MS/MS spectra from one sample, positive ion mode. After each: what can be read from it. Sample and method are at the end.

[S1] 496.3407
vs [over 60%]: 184.073 [C5H15NO4P+],478.329 [C24H49NO6P+ loss of H2O],496.339 [precursor]
s [25 to 60%]: 104.108 [C5H14NO+]
m [5 to 25%]: 86.098,125.000 [C2H6O4P+],166.063 [C5H13NO3P+],258.111 [C8H21NO6P+],313.274 [C19H37O3+],419.256 [C21H40O6P+ loss of C3H11NO],494.753
w [up to 5%]: 60.083
-> LPC 16:0, C24H50NO7P, [M+H]+; lysophosphatidylcholine by its class-specific fragments. Eluted at 1.7 min.

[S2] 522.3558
vs [over 60%]: 522.354 [precursor]
s [25 to 60%]: 184.073 [C5H15NO4P+],504.344 [C26H51NO6P+ loss of H2O]
m [5 to 25%]: 104.108 [C5H14NO+]
w [up to 5%]: 86.097 [C5H12N+],124.999 [C2H6O4P+],258.110,339.289 [C21H39O3+],445.270,520.681
-> Fragments are those of a lysophosphatidylcholine. Mass fits LPC 18:1, C26H52NO7P, as [M+H]+. Eluted at 1.9 min.

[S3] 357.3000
vs [over 60%]: 265.253 [C18H33O+ loss of C3H8O3],339.289 [C21H39O3+ loss of H2O],357.300 [precursor]
s [25 to 60%]: 247.244 [C18H31+]
m [5 to 25%]: 81.071 [C6H9+],83.087,95.086 [C7H11+],109.104,121.101 [C9H13+],135.116 [C10H15+],149.134 [C11H17+],163.148 [C12H19+],165.162,283.265 [C18H35O2+ loss of C3H6O2]
-> C21H40O4, seen as [M+H]+: MG 18:1. Belongs to monoacylglycerol. Eluted at 3.1 min.

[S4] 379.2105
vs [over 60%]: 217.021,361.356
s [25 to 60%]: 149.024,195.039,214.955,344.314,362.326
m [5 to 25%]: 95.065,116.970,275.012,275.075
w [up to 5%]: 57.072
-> Not annotated. Eluted at 3.7 min.

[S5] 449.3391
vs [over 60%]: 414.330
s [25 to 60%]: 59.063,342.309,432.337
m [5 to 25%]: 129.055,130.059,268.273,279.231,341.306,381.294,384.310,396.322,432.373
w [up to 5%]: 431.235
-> No annotation. Eluted at 3.7 min.

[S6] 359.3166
vs [over 60%]: 341.305 [C21H41O3+ loss of H2O]
s [25 to 60%]: 267.269 [C18H35O+ loss of C3H8O3],359.316 [precursor]
m [5 to 25%]: 57.073,71.087,81.071,85.102 [C6H13+],95.087 [C7H11+],109.102 [C8H13+],285.280 [C18H37O2+ loss of C3H6O2]
w [up to 5%]: 83.087,97.102 [C7H13+],123.117 [C9H15+],249.258 [C18H33+]
-> Level 3: C21H42O4 | [M+H]+ | MG 18:0 or isomer. Belongs to monoacylglycerol. Eluted at 3.7 min.

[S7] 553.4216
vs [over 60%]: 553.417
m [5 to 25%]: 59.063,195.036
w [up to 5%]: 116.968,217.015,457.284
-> No confident match or formula. Eluted at 3.9 min.

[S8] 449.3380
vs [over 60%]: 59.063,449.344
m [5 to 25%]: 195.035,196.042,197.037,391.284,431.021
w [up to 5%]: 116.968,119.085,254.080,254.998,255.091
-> Unassigned. Eluted at 5.2 min.

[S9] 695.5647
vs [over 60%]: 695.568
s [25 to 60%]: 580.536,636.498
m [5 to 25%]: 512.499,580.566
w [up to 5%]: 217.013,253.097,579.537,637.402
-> Unassigned. Eluted at 5.6 min.

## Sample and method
Organism or sample type: Homo sapiens
Clinical group: bipolar disorder (type I)
Material: fasted plasma
Method: positive mode QTOF
Title: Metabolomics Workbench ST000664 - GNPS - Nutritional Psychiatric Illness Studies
